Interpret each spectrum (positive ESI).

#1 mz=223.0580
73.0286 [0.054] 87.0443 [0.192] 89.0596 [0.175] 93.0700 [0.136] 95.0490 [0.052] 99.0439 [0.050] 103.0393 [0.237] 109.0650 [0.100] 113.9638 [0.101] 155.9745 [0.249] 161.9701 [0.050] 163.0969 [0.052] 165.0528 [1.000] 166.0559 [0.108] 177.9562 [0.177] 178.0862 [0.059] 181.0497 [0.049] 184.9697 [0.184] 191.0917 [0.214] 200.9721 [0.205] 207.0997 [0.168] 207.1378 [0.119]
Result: Ion formula C9H12NaO5+; adduct and structure open. Another ion of the same compound would help confirm this. RT 33 s.
Peaks:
- 181.0497 C9H9O4+
- 165.0528 C7H10NaO3+
- 109.0650 C7H9O+
- 103.0393 C4H7O3+
- 99.0439 C5H7O2+
- 95.0490 C6H7O+
- 93.0700 C7H9+
- 89.0596 C4H9O2+
- 87.0443 C4H7O2+
- 73.0286 C3H5O2+

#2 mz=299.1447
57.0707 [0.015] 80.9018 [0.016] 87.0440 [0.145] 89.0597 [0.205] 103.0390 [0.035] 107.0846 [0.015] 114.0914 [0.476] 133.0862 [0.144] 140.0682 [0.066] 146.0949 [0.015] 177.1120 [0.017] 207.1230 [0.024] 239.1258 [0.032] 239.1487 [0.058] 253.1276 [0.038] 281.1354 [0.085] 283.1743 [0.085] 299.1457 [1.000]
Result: Best formula C10H22N2O8 as [M+H]+; not identified further. RT 67 s.
Peaks:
- 299.1457 C10H23N2O8+ (precursor)
- 281.1354 C10H21N2O7+
- 207.1230 C9H19O5+
- 133.0862 C6H13O3+
- 114.0914 C6H12NO+
- 103.0390 C4H7O3+
- 89.0597 C4H9O2+
- 87.0440 C4H7O2+

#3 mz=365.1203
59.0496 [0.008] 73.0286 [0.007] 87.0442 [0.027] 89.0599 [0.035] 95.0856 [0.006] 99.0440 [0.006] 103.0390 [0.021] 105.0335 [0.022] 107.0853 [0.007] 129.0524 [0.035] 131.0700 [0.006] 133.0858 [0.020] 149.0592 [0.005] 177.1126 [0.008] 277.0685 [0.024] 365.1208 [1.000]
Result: Ion C16H22NaO8+, likely [M+Na]+ of C16H22O8; structure open. Likely class: Benzene and substituted derivatives. RT 132 s.
Peaks:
- 365.1208 C16H22NaO8+ (precursor)
- 277.0685 C12H14NaO6+
- 177.1126 C8H17O4+
- 149.0592 C9H9O2+
- 133.0858 C6H13O3+
- 131.0700 C6H11O3+
- 129.0524 C4H10NaO3+
- 107.0853 C8H11+
- 105.0335 C7H5O+
- 103.0390 C4H7O3+
- 99.0440 C5H7O2+
- 95.0856 C7H11+
- 89.0599 C4H9O2+
- 87.0442 C4H7O2+
- 73.0286 C3H5O2+
- 59.0496 C3H7O+

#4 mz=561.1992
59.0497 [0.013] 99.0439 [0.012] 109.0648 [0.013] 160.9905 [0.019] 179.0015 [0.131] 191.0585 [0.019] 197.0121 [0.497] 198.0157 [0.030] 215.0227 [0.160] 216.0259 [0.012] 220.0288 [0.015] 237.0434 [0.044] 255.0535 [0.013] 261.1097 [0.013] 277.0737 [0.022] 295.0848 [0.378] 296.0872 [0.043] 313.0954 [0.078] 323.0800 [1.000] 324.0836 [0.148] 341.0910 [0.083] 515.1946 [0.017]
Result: Unknown. RT 178 s.

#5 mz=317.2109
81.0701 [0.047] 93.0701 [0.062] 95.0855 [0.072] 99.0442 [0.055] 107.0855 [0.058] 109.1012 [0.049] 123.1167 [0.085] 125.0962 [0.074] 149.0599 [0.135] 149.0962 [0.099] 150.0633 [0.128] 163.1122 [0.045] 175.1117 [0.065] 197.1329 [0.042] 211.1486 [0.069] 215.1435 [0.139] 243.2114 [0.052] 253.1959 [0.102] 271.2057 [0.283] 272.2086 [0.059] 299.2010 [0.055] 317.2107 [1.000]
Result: Ion formula C20H29O3+; adduct and structure open. RT 193 s.
Peaks:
- 317.2107 C20H29O3+ (precursor)
- 299.2010 C20H27O2+
- 271.2057 C19H27O+
- 253.1959 C19H25+
- 243.2114 C18H27+
- 215.1435 C15H19O+
- 211.1486 C16H19+
- 197.1329 C15H17+
- 175.1117 C12H15O+
- 163.1122 C11H15O+
- 149.0962 C10H13O+
- 149.0599 C9H9O2+
- 125.0962 C8H13O+
- 123.1167 C9H15+
- 109.1012 C8H13+
- 107.0855 C8H11+
- 99.0442 C5H7O2+
- 95.0855 C7H11+
- 93.0701 C7H9+
- 81.0701 C6H9+

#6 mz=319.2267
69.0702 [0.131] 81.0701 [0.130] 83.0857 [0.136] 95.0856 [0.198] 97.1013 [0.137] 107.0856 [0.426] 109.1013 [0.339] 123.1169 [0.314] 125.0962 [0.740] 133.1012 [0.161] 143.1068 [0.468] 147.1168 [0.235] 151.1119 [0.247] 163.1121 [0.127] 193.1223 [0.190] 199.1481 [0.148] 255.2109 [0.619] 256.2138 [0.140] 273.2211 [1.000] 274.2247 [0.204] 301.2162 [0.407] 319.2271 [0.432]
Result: Ion formula C20H31O3+; adduct and structure open. RT 204 s.
Peaks:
- 319.2271 C20H31O3+ (precursor)
- 301.2162 C20H29O2+
- 273.2211 C19H29O+
- 255.2109 C19H27+
- 199.1481 C15H19+
- 193.1223 C12H17O2+
- 163.1121 C11H15O+
- 151.1119 C10H15O+
- 147.1168 C11H15+
- 143.1068 C8H15O2+
- 133.1012 C10H13+
- 125.0962 C8H13O+
- 123.1169 C9H15+
- 109.1013 C8H13+
- 107.0856 C8H11+
- 97.1013 C7H13+
- 95.0856 C7H11+
- 83.0857 C6H11+
- 81.0701 C6H9+
- 69.0702 C5H9+

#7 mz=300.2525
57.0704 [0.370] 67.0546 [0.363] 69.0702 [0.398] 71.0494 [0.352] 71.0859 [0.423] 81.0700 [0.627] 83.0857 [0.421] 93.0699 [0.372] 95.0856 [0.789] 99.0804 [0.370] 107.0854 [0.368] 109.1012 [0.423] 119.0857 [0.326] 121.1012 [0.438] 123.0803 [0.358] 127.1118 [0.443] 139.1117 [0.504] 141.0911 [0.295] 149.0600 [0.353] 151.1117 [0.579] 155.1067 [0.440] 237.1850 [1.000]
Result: Tentative composition C17H34NO3+. RT 207 s.
Peaks:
- 237.1850 C15H25O2+
- 155.1067 C9H15O2+
- 151.1117 C10H15O+
- 141.0911 C8H13O2+
- 139.1117 C9H15O+
- 127.1118 C8H15O+
- 123.0803 C8H11O+
- 121.1012 C9H13+
- 119.0857 C9H11+
- 109.1012 C8H13+
- 107.0854 C8H11+
- 99.0804 C6H11O+
- 95.0856 C7H11+
- 93.0699 C7H9+
- 83.0857 C6H11+
- 81.0700 C6H9+
- 71.0859 C5H11+
- 71.0494 C4H7O+
- 69.0702 C5H9+
- 67.0546 C5H7+
- 57.0704 C4H9+

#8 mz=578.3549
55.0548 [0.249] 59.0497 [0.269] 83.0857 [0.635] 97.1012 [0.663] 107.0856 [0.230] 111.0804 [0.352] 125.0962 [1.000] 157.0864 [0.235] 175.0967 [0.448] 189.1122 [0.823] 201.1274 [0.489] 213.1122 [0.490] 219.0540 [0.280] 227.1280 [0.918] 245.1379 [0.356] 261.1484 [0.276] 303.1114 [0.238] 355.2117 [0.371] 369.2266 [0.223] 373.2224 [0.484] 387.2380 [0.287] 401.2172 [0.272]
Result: Ion formula C28H52NO11+; adduct and structure open. Likely class: Glycerolipids. RT 209 s.
Peaks:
- 401.2172 C20H33O8+
- 387.2380 C20H35O7+
- 373.2224 C19H33O7+
- 369.2266 C20H33O6+
- 355.2117 C19H31O6+
- 303.1114 C16H17NO5+•
- 261.1484 C16H21O3+
- 245.1379 C12H21O5+
- 227.1280 C12H19O4+
- 213.1122 C11H17O4+
- 201.1274 C14H17O+
- 189.1122 C9H17O4+
- 175.0967 C8H15O4+
- 157.0864 C8H13O3+
- 125.0962 C8H13O+
- 111.0804 C7H11O+
- 107.0856 C8H11+
- 97.1012 C7H13+
- 83.0857 C6H11+
- 59.0497 C3H7O+
- 55.0548 C4H7+

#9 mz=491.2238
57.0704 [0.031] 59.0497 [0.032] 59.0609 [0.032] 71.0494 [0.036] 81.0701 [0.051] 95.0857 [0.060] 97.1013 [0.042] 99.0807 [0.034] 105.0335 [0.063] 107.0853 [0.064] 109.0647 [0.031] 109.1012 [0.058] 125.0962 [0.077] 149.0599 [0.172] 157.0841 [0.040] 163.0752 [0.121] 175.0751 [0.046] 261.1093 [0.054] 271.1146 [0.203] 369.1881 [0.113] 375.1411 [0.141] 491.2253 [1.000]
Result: Ion C24H36NaO9+, likely [M+Na]+ of C24H36O9; structure open. Likely class: Benzene and substituted derivatives. RT 229 s.
Peaks:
- 491.2253 C24H36NaO9+ (precursor)
- 375.1411 C18H24NaO7+
- 369.1881 C17H30NaO7+
- 271.1146 C11H20NaO6+
- 261.1093 C13H18NaO4+
- 175.0751 C11H11O2+
- 163.0752 C10H11O2+
- 157.0841 C6H14NaO3+
- 149.0599 C9H9O2+
- 125.0962 C8H13O+
- 109.1012 C8H13+
- 109.0647 C7H9O+
- 107.0853 C8H11+
- 105.0335 C7H5O+
- 99.0807 C6H11O+
- 97.1013 C7H13+
- 95.0857 C7H11+
- 81.0701 C6H9+
- 71.0494 C4H7O+
- 59.0497 C3H7O+
- 57.0704 C4H9+

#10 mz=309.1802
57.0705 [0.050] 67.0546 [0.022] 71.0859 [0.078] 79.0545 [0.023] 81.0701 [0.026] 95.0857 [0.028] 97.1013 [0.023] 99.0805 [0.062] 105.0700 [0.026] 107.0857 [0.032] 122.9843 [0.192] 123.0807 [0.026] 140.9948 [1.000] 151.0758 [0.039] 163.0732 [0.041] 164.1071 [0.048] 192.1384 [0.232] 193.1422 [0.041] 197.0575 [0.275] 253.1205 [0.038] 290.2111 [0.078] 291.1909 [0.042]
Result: Ion C14H30O5P+, likely [M+H]+ of C14H29O5P; structure open. Likely class: Organic phosphonic acids and derivatives. RT 239 s.
Peaks:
- 197.0575 C6H14O5P+
- 140.9948 C2H6O5P+
- 122.9843 C2H4O4P+
- 99.0805 C6H11O+
- 71.0859 C5H11+
- 57.0705 C4H9+

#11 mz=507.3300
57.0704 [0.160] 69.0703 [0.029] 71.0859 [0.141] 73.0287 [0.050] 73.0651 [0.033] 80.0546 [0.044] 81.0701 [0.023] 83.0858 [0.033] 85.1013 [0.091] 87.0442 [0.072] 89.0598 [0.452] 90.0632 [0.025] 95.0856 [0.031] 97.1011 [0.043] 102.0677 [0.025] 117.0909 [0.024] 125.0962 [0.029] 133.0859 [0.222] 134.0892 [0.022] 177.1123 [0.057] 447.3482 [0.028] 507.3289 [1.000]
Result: Ion C27H48NaO7+, likely [M+Na]+ of C27H48O7; structure open. RT 272 s.
Ranked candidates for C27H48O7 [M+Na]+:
- CCCCCCC(C)(C)c1ccc(OCCOCCOCCOCCOCCOCCO)cc1 (35%)
- CCCCCCCCCc1ccc(OCCOCCOCCOCCOCCOCCO)cc1 (6%)
- not listed (59%)
Peaks:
- 507.3289 C27H48NaO7+ (precursor)
- 125.0962 C8H13O+
- 117.0909 C6H13O2+
- 97.1011 C7H13+
- 95.0856 C7H11+
- 87.0442 C4H7O2+
- 85.1013 C6H13+
- 83.0858 C6H11+
- 81.0701 C6H9+
- 73.0651 C4H9O+
- 73.0287 C3H5O2+
- 71.0859 C5H11+
- 69.0703 C5H9+
- 57.0704 C4H9+

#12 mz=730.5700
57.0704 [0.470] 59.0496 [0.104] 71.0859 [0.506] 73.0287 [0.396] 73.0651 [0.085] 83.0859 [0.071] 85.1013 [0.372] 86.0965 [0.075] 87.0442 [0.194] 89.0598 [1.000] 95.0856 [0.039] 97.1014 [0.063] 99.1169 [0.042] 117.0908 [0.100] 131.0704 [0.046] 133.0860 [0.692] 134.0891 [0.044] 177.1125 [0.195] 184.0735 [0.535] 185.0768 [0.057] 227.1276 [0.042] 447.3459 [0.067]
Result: Formula only (level 4): ion C41H81NO7P+; adduct uncertain. RT 295 s.
Peaks:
- 227.1276 C12H19O4+
- 184.0735 C5H15NO4P+
- 131.0704 C6H11O3+
- 117.0908 C6H13O2+
- 99.1169 C7H15+
- 97.1014 C7H13+
- 87.0442 C4H7O2+
- 86.0965 C5H12N+
- 85.1013 C6H13+
- 83.0859 C6H11+
- 73.0651 C4H9O+
- 73.0287 C3H5O2+
- 71.0859 C5H11+
- 59.0496 C3H7O+
- 57.0704 C4H9+

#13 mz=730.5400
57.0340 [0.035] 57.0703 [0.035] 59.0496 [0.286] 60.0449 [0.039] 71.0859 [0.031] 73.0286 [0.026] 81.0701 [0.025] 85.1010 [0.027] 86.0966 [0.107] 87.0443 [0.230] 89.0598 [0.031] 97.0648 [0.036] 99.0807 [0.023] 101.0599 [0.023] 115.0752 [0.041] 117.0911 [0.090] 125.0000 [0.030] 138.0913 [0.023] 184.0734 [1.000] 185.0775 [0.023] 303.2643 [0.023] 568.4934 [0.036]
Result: PC 32:2, C40H76NO8P, [M+H]+; phosphatidylcholine by its class-specific fragments. Sum composition; the individual chains are not resolved. RT 352 s.
Peaks:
- 184.0734 C5H15NO4P+
- 117.0911 C6H13O2+
- 115.0752 C6H11O2+
- 87.0443 C4H7O2+
- 86.0966 C5H12N+
- 59.0496 C3H7O+

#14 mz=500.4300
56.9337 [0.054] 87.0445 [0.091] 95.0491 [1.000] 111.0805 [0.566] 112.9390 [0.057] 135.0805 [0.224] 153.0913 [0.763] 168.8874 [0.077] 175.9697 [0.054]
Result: The ion is best explained as C29H58NO5+. RT 357 s.
Peaks:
- 153.0913 C9H13O2+
- 135.0805 C9H11O+
- 111.0805 C7H11O+
- 95.0491 C6H7O+
- 87.0445 C4H7O2+

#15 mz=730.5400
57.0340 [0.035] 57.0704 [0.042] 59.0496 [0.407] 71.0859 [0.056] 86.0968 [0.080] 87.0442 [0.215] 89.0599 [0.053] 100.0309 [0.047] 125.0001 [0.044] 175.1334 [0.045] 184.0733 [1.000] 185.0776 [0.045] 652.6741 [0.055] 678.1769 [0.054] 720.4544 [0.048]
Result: phosphatidylcholine; PC 32:2; C40H76NO8P; [M+H]+. RT 384 s.
Peaks:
- 184.0733 C5H15NO4P+
- 175.1334 C9H19O3+
- 125.0001 C2H6O4P+
- 87.0442 C4H7O2+
- 86.0968 C5H12N+
- 71.0859 C5H11+
- 59.0496 C3H7O+
- 57.0704 C4H9+

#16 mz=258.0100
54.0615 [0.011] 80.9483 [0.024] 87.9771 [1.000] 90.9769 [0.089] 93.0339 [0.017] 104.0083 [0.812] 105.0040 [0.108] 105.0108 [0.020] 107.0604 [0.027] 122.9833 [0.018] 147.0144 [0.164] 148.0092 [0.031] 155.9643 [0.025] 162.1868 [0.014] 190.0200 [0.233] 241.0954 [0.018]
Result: No annotation. RT 394 s.

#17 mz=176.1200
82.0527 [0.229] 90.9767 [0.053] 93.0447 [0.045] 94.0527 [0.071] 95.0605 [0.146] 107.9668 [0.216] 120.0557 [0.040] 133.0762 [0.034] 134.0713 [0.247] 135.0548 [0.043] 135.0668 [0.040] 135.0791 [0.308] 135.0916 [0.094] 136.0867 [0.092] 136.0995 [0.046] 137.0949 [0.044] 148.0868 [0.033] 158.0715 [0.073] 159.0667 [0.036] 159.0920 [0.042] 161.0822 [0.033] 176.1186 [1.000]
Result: Ion formula C10H14N3+; adduct and structure open. RT 458 s.
Peaks:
- 176.1186 C10H14N3+ (precursor)
- 159.0920 C10H11N2+
- 148.0868 C8H10N3+
- 137.0949 C7H11N3+•
- 136.0995 C8H12N2+•
- 136.0867 C7H10N3+
- 135.0916 C8H11N2+
- 135.0791 C7H9N3+•
- 134.0713 C7H8N3+
- 133.0762 C8H9N2+
- 120.0557 C6H6N3+
- 95.0605 C5H7N2+
- 94.0527 C5H6N2+•
- 93.0447 C5H5N2+

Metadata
Organism or sample type: Homo sapiens
MS platform: Q Exactive
Sample metadata: extract: ethanol-water (9:1); method: C18 reverse phase, positive ESI, Q Exactive; material: oral cavity swab; time: day 4
Repository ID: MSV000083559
